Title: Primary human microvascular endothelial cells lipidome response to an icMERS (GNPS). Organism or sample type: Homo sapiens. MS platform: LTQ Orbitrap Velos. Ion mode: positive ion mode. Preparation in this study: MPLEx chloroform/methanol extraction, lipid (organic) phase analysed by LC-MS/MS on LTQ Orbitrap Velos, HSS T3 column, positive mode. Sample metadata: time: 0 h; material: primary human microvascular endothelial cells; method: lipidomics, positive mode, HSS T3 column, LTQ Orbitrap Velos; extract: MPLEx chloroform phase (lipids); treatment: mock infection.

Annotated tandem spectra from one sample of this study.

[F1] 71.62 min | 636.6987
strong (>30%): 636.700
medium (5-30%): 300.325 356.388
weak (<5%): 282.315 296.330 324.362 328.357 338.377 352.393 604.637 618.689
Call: Best ion formula, uncertain: C43H90NO+. Estimated probability 0.66.
Peak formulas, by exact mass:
  282.315 C19H40N+
  296.330 C20H42N+
  300.325 C19H42NO+
  324.362 C22H46N+
  328.357 C21H46NO+
  338.377 C23H48N+
  352.393 C24H50N+
  356.388 C23H50NO+
  618.689 C43H88N+
  636.700 precursor

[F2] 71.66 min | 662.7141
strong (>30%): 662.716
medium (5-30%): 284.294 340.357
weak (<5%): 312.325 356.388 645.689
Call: Best ion formula, uncertain: C45H92NO+. Estimated probability 0.67.
Peak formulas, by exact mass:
  284.294 C18H38NO+
  312.325 C20H42NO+
  340.357 C22H46NO+
  356.388 C23H50NO+
  645.689 C45H89O+
  662.716 precursor

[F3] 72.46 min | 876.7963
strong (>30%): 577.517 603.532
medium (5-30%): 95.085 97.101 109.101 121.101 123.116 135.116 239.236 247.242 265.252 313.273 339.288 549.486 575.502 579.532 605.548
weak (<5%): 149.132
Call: Lipid: TG 52:2 (C55H102O6, [M+NH4]+). Only the total of carbons and double bonds is known.
Peak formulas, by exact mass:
  95.085 C7H11+
  97.101 C7H13+
  109.101 C8H13+
  121.101 C9H13+
  123.116 C9H15+
  135.116 C10H15+
  149.132 C11H17+
  239.236 C16H31O+
  247.242 C18H31+
  265.252 C18H33O+
  313.273 C19H37O3+
  339.288 C21H39O3+
  549.486 C35H65O4+
  575.502 C37H67O4+
  577.517 C37H69O4+
  579.532 C37H71O4+
  603.532 C39H71O4+
  605.548 C39H73O4+

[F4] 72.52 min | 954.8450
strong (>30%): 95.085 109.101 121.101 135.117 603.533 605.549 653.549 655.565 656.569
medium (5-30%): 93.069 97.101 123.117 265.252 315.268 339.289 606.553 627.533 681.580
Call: Level 3: TG 58:5 | C61H108O6 | [M+NH4]+.
Peak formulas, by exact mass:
  93.069 C7H9+
  95.085 C7H11+
  97.101 C7H13+
  109.101 C8H13+
  121.101 C9H13+
  123.117 C9H15+
  135.117 C10H15+
  265.252 C18H33O+
  315.268 C22H35O+
  339.289 C21H39O3+
  603.533 C39H71O4+
  605.549 C39H73O4+
  627.533 C41H71O4+
  653.549 C43H73O4+
  655.565 C43H75O4+
  681.580 C45H77O4+

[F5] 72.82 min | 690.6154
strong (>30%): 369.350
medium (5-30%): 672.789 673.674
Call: CE 20:4, C47H76O2, [M+NH4]+; cholesteryl ester by its class-specific fragments.
Peak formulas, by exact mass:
  369.350 C27H45+

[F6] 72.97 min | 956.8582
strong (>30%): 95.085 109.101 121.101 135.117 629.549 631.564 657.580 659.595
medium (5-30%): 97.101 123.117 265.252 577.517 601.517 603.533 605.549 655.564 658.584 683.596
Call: [M+NH4]+ of TG 58:4, C61H110O6 (rule-based lipid annotation).
Peak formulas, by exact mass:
  95.085 C7H11+
  97.101 C7H13+
  109.101 C8H13+
  121.101 C9H13+
  123.117 C9H15+
  135.117 C10H15+
  265.252 C18H33O+
  577.517 C37H69O4+
  601.517 C39H69O4+
  603.533 C39H71O4+
  605.549 C39H73O4+
  629.549 C41H73O4+
  631.564 C41H75O4+
  655.564 C43H75O4+
  657.580 C43H77O4+
  659.595 C43H79O4+
  683.596 C45H79O4+

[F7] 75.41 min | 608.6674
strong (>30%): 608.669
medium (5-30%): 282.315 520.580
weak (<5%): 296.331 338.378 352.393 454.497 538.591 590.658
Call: Composition C41H86NO+; not identified further. Estimated probability 0.98.
Peak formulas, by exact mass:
  282.315 C19H40N+
  296.331 C20H42N+
  338.378 C23H48N+
  352.393 C24H50N+
  454.497 C30H64NO+
  520.580 C36H74N+
  538.591 C36H76NO+
  590.658 C41H84N+
  608.669 precursor
